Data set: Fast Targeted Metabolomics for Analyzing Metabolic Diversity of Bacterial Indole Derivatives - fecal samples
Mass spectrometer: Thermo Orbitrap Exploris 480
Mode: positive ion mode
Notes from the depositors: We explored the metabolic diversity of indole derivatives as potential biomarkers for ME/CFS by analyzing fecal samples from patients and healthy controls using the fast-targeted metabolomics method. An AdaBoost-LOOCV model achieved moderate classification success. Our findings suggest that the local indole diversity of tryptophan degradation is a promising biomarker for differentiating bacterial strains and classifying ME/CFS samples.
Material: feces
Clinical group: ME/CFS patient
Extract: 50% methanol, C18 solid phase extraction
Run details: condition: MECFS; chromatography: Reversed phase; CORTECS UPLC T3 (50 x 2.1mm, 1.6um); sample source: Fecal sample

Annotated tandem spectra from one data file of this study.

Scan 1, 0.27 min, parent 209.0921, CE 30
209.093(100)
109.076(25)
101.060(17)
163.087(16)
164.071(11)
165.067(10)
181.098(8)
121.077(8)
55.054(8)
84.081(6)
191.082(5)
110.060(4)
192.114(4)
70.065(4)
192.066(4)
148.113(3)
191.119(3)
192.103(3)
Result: Ion C10H13N2O3+, likely [M+H]+ of C10H12N2O3; structure open.
Peaks: 209.093 C10H13N2O3+ precursor; 192.066 C10H10NO3+; 191.082 C10H11N2O2+; 181.098 C9H13N2O2+; 165.067 C8H9N2O2+; 164.071 C9H10NO2+; 163.087 C9H11N2O+; 121.077 C7H9N2+; 110.060 C6H8NO+; 109.076 C6H9N2+; 101.060 C5H9O2+; 84.081 C5H10N+; 70.065 C4H8N+; 55.054 C4H7+

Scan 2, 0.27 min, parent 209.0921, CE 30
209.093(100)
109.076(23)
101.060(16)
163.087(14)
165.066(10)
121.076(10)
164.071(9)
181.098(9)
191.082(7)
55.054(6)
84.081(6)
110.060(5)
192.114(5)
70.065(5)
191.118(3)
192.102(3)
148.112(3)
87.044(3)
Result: Ion C10H13N2O3+, likely [M+H]+ of C10H12N2O3; structure open.
Peaks: 209.093 C10H13N2O3+ precursor; 191.082 C10H11N2O2+; 181.098 C9H13N2O2+; 165.066 C8H9N2O2+; 164.071 C9H10NO2+; 163.087 C9H11N2O+; 121.076 C7H9N2+; 110.060 C6H8NO+; 109.076 C6H9N2+; 101.060 C5H9O2+; 87.044 C4H7O2+; 84.081 C5H10N+; 70.065 C4H8N+; 55.054 C4H7+

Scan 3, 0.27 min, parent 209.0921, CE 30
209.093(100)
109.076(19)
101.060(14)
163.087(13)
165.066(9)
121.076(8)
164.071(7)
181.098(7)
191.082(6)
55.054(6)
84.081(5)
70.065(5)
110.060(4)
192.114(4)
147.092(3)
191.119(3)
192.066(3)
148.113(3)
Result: Ion C10H13N2O3+, likely [M+H]+ of C10H12N2O3; structure open.
Peaks: 209.093 C10H13N2O3+ precursor; 192.066 C10H10NO3+; 191.082 C10H11N2O2+; 181.098 C9H13N2O2+; 165.066 C8H9N2O2+; 164.071 C9H10NO2+; 163.087 C9H11N2O+; 147.092 C9H11N2+; 121.076 C7H9N2+; 110.060 C6H8NO+; 109.076 C6H9N2+; 101.060 C5H9O2+; 84.081 C5H10N+; 70.065 C4H8N+; 55.054 C4H7+

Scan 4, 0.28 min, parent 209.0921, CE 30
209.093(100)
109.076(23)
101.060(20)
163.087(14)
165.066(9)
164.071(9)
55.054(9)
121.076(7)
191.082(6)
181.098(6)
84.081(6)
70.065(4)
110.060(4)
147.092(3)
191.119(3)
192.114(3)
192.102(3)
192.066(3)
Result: Ion C10H13N2O3+, likely [M+H]+ of C10H12N2O3; structure open.
Peaks: 209.093 C10H13N2O3+ precursor; 192.066 C10H10NO3+; 191.082 C10H11N2O2+; 181.098 C9H13N2O2+; 165.066 C8H9N2O2+; 164.071 C9H10NO2+; 163.087 C9H11N2O+; 147.092 C9H11N2+; 121.076 C7H9N2+; 110.060 C6H8NO+; 109.076 C6H9N2+; 101.060 C5H9O2+; 84.081 C5H10N+; 70.065 C4H8N+; 55.054 C4H7+

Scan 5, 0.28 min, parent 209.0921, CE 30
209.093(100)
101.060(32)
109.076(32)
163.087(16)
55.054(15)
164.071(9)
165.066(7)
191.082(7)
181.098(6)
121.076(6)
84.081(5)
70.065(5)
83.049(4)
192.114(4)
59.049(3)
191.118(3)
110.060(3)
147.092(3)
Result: Ion C10H13N2O3+, likely [M+H]+ of C10H12N2O3; structure open.
Peaks: 209.093 C10H13N2O3+ precursor; 191.082 C10H11N2O2+; 181.098 C9H13N2O2+; 165.066 C8H9N2O2+; 164.071 C9H10NO2+; 163.087 C9H11N2O+; 147.092 C9H11N2+; 121.076 C7H9N2+; 110.060 C6H8NO+; 109.076 C6H9N2+; 101.060 C5H9O2+; 84.081 C5H10N+; 83.049 C5H7O+; 70.065 C4H8N+; 59.049 C3H7O+; 55.054 C4H7+

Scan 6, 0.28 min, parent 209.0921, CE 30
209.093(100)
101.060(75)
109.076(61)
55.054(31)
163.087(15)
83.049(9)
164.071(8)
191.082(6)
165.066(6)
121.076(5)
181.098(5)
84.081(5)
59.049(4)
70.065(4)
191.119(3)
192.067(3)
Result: Ion C10H13N2O3+, likely [M+H]+ of C10H12N2O3; structure open.
Peaks: 209.093 C10H13N2O3+ precursor; 192.067 C10H10NO3+; 191.082 C10H11N2O2+; 181.098 C9H13N2O2+; 165.066 C8H9N2O2+; 164.071 C9H10NO2+; 163.087 C9H11N2O+; 121.076 C7H9N2+; 109.076 C6H9N2+; 101.060 C5H9O2+; 84.081 C5H10N+; 83.049 C5H7O+; 70.065 C4H8N+; 59.049 C3H7O+; 55.054 C4H7+

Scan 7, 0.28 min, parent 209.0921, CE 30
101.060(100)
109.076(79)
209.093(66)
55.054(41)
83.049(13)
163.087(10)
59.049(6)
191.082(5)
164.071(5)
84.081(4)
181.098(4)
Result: Ion C10H13N2O3+, likely [M+H]+ of C10H12N2O3; structure open.
Peaks: 209.093 C10H13N2O3+ precursor; 191.082 C10H11N2O2+; 181.098 C9H13N2O2+; 164.071 C9H10NO2+; 163.087 C9H11N2O+; 109.076 C6H9N2+; 101.060 C5H9O2+; 84.081 C5H10N+; 83.049 C5H7O+; 59.049 C3H7O+; 55.054 C4H7+

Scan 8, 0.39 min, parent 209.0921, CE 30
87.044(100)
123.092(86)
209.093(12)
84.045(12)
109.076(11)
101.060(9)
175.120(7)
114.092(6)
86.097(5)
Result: Ion C10H13N2O3+, likely [M+H]+ of C10H12N2O3; structure open.
Peaks: 209.093 C10H13N2O3+ precursor; 123.092 C7H11N2+; 109.076 C6H9N2+; 101.060 C5H9O2+; 87.044 C4H7O2+; 84.045 C4H6NO+

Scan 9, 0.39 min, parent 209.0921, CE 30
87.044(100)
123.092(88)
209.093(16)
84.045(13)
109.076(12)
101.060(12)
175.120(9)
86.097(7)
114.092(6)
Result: Ion C10H13N2O3+, likely [M+H]+ of C10H12N2O3; structure open.
Peaks: 209.093 C10H13N2O3+ precursor; 123.092 C7H11N2+; 109.076 C6H9N2+; 101.060 C5H9O2+; 87.044 C4H7O2+; 84.045 C4H6NO+

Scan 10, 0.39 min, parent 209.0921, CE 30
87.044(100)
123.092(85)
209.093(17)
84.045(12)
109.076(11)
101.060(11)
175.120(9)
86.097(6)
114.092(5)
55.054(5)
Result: Ion C10H13N2O3+, likely [M+H]+ of C10H12N2O3; structure open.
Peaks: 209.093 C10H13N2O3+ precursor; 123.092 C7H11N2+; 109.076 C6H9N2+; 101.060 C5H9O2+; 87.044 C4H7O2+; 84.045 C4H6NO+; 55.054 C4H7+

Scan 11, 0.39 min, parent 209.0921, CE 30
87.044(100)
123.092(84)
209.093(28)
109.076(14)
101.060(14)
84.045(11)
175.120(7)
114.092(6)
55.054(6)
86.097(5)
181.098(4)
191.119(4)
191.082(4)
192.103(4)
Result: Ion C10H13N2O3+, likely [M+H]+ of C10H12N2O3; structure open.
Peaks: 209.093 C10H13N2O3+ precursor; 191.082 C10H11N2O2+; 181.098 C9H13N2O2+; 123.092 C7H11N2+; 109.076 C6H9N2+; 101.060 C5H9O2+; 87.044 C4H7O2+; 84.045 C4H6NO+; 55.054 C4H7+

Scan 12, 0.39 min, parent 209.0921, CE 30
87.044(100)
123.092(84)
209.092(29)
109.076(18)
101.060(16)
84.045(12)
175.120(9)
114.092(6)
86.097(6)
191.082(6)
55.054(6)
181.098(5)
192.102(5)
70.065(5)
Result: Ion C10H13N2O3+, likely [M+H]+ of C10H12N2O3; structure open.
Peaks: 209.092 C10H13N2O3+ precursor; 191.082 C10H11N2O2+; 181.098 C9H13N2O2+; 123.092 C7H11N2+; 109.076 C6H9N2+; 101.060 C5H9O2+; 87.044 C4H7O2+; 84.045 C4H6NO+; 70.065 C4H8N+; 55.054 C4H7+

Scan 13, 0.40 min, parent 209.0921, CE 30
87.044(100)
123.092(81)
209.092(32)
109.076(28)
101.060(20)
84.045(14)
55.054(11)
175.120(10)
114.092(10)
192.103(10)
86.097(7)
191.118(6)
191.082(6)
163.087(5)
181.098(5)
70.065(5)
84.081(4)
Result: Ion C10H13N2O3+, likely [M+H]+ of C10H12N2O3; structure open.
Peaks: 209.092 C10H13N2O3+ precursor; 191.082 C10H11N2O2+; 181.098 C9H13N2O2+; 163.087 C9H11N2O+; 123.092 C7H11N2+; 109.076 C6H9N2+; 101.060 C5H9O2+; 87.044 C4H7O2+; 84.081 C5H10N+; 84.045 C4H6NO+; 70.065 C4H8N+; 55.054 C4H7+

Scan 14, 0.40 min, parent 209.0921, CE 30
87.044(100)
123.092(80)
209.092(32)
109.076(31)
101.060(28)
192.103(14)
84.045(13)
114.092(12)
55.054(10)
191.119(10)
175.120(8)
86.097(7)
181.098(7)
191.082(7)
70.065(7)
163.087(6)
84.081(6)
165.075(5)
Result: Ion C10H13N2O3+, likely [M+H]+ of C10H12N2O3; structure open.
Peaks: 209.092 C10H13N2O3+ precursor; 191.082 C10H11N2O2+; 181.098 C9H13N2O2+; 163.087 C9H11N2O+; 123.092 C7H11N2+; 109.076 C6H9N2+; 101.060 C5H9O2+; 87.044 C4H7O2+; 84.081 C5H10N+; 84.045 C4H6NO+; 70.065 C4H8N+; 55.054 C4H7+

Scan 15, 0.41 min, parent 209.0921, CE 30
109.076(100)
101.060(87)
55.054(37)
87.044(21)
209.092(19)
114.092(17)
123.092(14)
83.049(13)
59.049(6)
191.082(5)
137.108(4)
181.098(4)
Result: Ion C10H13N2O3+, likely [M+H]+ of C10H12N2O3; structure open.
Peaks: 209.092 C10H13N2O3+ precursor; 191.082 C10H11N2O2+; 181.098 C9H13N2O2+; 137.108 C8H13N2+; 123.092 C7H11N2+; 109.076 C6H9N2+; 101.060 C5H9O2+; 87.044 C4H7O2+; 83.049 C5H7O+; 59.049 C3H7O+; 55.054 C4H7+

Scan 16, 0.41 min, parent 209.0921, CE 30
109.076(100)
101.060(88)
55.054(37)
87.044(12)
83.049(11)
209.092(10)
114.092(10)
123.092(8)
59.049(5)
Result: Ion C10H13N2O3+, likely [M+H]+ of C10H12N2O3; structure open.
Peaks: 209.092 C10H13N2O3+ precursor; 123.092 C7H11N2+; 109.076 C6H9N2+; 101.060 C5H9O2+; 87.044 C4H7O2+; 83.049 C5H7O+; 59.049 C3H7O+; 55.054 C4H7+

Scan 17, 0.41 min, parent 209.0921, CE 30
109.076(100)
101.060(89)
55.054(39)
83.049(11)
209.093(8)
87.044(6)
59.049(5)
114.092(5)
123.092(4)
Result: Ion C10H13N2O3+, likely [M+H]+ of C10H12N2O3; structure open.
Peaks: 209.093 C10H13N2O3+ precursor; 123.092 C7H11N2+; 109.076 C6H9N2+; 101.060 C5H9O2+; 87.044 C4H7O2+; 83.049 C5H7O+; 59.049 C3H7O+; 55.054 C4H7+

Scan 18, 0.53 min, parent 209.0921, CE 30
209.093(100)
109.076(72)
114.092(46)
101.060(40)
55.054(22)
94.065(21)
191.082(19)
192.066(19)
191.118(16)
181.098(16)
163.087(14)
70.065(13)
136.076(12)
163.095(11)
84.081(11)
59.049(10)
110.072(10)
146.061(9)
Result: Ion C10H13N2O3+, likely [M+H]+ of C10H12N2O3; structure open.
Peaks: 209.093 C10H13N2O3+ precursor; 192.066 C10H10NO3+; 191.082 C10H11N2O2+; 181.098 C9H13N2O2+; 163.087 C9H11N2O+; 146.061 C9H8NO+; 136.076 C8H10NO+; 109.076 C6H9N2+; 101.060 C5H9O2+; 94.065 C6H8N+; 84.081 C5H10N+; 70.065 C4H8N+; 59.049 C3H7O+; 55.054 C4H7+

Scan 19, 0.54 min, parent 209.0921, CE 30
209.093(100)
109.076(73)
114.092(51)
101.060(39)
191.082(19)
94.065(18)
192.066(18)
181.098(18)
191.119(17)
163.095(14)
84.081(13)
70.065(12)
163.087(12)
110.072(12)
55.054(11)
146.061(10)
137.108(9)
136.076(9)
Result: Ion formula probably C10H13N2O3+.
Peaks: 209.093 C10H13N2O3+ precursor; 192.066 C10H10NO3+; 181.098 C9H13N2O2+; 163.087 C9H11N2O+; 146.061 C9H8NO+; 137.108 C8H13N2+; 136.076 C8H10NO+; 109.076 C6H9N2+; 101.060 C5H9O2+; 94.065 C6H8N+; 84.081 C5H10N+; 70.065 C4H8N+; 55.054 C4H7+
Candidates for C10H12N2O3 [M+H]+, with the chance of each: Kynurenine, Nc1ccccc1C(=O)CC(N)C(=O)O (0.13); something else (0.87)

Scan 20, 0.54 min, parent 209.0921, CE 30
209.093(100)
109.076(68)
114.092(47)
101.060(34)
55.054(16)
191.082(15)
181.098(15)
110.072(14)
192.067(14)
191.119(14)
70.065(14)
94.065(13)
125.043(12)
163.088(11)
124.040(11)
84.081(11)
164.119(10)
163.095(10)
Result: Ion formula probably C10H13N2O3+.
Peaks: 209.093 C10H13N2O3+ precursor; 192.067 C10H10NO3+; 191.082 C10H11N2O2+; 181.098 C9H13N2O2+; 163.088 C9H11N2O+; 124.040 C6H6NO2+; 109.076 C6H9N2+; 101.060 C5H9O2+; 94.065 C6H8N+; 84.081 C5H10N+; 70.065 C4H8N+; 55.054 C4H7+
Candidates for C10H12N2O3 [M+H]+, with the chance of each: Kynurenine, Nc1ccccc1C(=O)CC(N)C(=O)O (0.13); something else (0.87)

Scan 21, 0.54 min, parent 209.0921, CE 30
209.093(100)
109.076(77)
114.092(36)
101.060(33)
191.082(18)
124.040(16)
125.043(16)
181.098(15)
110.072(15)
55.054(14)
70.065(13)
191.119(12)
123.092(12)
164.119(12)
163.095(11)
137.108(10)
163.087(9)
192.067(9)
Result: Ion C10H13N2O3+, likely [M+H]+ of C10H12N2O3; structure open.
Peaks: 209.093 C10H13N2O3+ precursor; 192.067 C10H10NO3+; 191.082 C10H11N2O2+; 181.098 C9H13N2O2+; 163.087 C9H11N2O+; 137.108 C8H13N2+; 124.040 C6H6NO2+; 123.092 C7H11N2+; 109.076 C6H9N2+; 101.060 C5H9O2+; 70.065 C4H8N+; 55.054 C4H7+

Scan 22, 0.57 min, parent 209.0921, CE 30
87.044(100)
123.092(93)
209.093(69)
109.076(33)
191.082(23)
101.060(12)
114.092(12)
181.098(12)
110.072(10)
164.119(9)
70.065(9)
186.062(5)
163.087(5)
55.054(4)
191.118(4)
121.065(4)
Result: Ion C10H13N2O3+, likely [M+H]+ of C10H12N2O3; structure open.
Peaks: 209.093 C10H13N2O3+ precursor; 191.082 C10H11N2O2+; 181.098 C9H13N2O2+; 163.087 C9H11N2O+; 123.092 C7H11N2+; 121.065 C8H9O+; 109.076 C6H9N2+; 101.060 C5H9O2+; 87.044 C4H7O2+; 70.065 C4H8N+; 55.054 C4H7+

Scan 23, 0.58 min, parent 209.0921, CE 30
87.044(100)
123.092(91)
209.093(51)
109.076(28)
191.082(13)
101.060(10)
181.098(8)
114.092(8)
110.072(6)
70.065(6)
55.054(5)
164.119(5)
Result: Ion C10H13N2O3+, likely [M+H]+ of C10H12N2O3; structure open.
Peaks: 209.093 C10H13N2O3+ precursor; 191.082 C10H11N2O2+; 181.098 C9H13N2O2+; 123.092 C7H11N2+; 109.076 C6H9N2+; 101.060 C5H9O2+; 87.044 C4H7O2+; 70.065 C4H8N+; 55.054 C4H7+

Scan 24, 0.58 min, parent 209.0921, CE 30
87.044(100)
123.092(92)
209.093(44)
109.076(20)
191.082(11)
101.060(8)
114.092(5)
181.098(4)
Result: Ion C10H13N2O3+, likely [M+H]+ of C10H12N2O3; structure open.
Peaks: 209.093 C10H13N2O3+ precursor; 191.082 C10H11N2O2+; 181.098 C9H13N2O2+; 123.092 C7H11N2+; 109.076 C6H9N2+; 101.060 C5H9O2+; 87.044 C4H7O2+

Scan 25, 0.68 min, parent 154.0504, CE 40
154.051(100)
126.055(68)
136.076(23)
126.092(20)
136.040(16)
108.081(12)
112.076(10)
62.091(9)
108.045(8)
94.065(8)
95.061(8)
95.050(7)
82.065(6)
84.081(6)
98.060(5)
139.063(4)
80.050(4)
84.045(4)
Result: Ion C7H8NO3+, likely [M+H]+ of C7H7NO3; structure open.
Peaks: 154.051 C7H8NO3+ precursor; 136.040 C7H6NO2+; 126.055 C6H8NO2+; 108.045 C6H6NO+; 98.060 C5H8NO+; 95.050 C6H7O+; 84.045 C4H6NO+; 82.065 C5H8N+; 80.050 C5H6N+
Candidates for C7H7NO3 [M+H]+, with the chance of each: 5-Aminosalicylic acid, Nc1ccc(O)c(C(=O)O)c1 (0.21); 3-Hydroxyanthranilic acid, Nc1c(O)cccc1C(=O)O (0.05); something else (0.74)

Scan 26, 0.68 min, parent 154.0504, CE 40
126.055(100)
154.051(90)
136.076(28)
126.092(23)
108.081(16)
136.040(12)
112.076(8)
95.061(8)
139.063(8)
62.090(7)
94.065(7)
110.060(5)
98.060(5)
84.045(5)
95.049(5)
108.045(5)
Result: Ion C7H8NO3+, likely [M+H]+ of C7H7NO3; structure open.
Peaks: 154.051 C7H8NO3+ precursor; 136.040 C7H6NO2+; 126.055 C6H8NO2+; 110.060 C6H8NO+; 108.045 C6H6NO+; 98.060 C5H8NO+; 95.049 C6H7O+; 84.045 C4H6NO+
Candidates for C7H7NO3 [M+H]+, with the chance of each: 5-Aminosalicylic acid, Nc1ccc(O)c(C(=O)O)c1 (0.21); 3-Hydroxyanthranilic acid, Nc1c(O)cccc1C(=O)O (0.05); something else (0.74)

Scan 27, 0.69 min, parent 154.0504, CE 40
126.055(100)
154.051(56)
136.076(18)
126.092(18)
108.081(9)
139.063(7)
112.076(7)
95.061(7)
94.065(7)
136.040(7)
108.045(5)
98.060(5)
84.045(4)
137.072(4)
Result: Ion C7H8NO3+, likely [M+H]+ of C7H7NO3; structure open.
Peaks: 154.051 C7H8NO3+ precursor; 136.040 C7H6NO2+; 126.055 C6H8NO2+; 108.045 C6H6NO+; 98.060 C5H8NO+; 84.045 C4H6NO+
Candidates for C7H7NO3 [M+H]+, with the chance of each: 5-Aminosalicylic acid, Nc1ccc(O)c(C(=O)O)c1 (0.21); 3-Hydroxyanthranilic acid, Nc1c(O)cccc1C(=O)O (0.05); something else (0.74)

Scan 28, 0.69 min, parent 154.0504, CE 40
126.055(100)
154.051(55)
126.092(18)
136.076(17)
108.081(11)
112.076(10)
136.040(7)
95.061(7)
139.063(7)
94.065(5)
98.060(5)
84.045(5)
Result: Ion C7H8NO3+, likely [M+H]+ of C7H7NO3; structure open.
Peaks: 154.051 C7H8NO3+ precursor; 136.040 C7H6NO2+; 126.055 C6H8NO2+; 98.060 C5H8NO+; 84.045 C4H6NO+
Candidates for C7H7NO3 [M+H]+, with the chance of each: 5-Aminosalicylic acid, Nc1ccc(O)c(C(=O)O)c1 (0.21); 3-Hydroxyanthranilic acid, Nc1c(O)cccc1C(=O)O (0.05); something else (0.74)

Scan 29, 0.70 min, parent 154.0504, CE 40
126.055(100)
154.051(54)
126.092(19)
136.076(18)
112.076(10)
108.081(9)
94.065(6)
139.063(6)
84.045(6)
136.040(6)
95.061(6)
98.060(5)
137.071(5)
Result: Ion C7H8NO3+, likely [M+H]+ of C7H7NO3; structure open.
Peaks: 154.051 C7H8NO3+ precursor; 136.040 C7H6NO2+; 126.055 C6H8NO2+; 98.060 C5H8NO+; 84.045 C4H6NO+
Candidates for C7H7NO3 [M+H]+, with the chance of each: 5-Aminosalicylic acid, Nc1ccc(O)c(C(=O)O)c1 (0.21); 3-Hydroxyanthranilic acid, Nc1c(O)cccc1C(=O)O (0.05); something else (0.74)
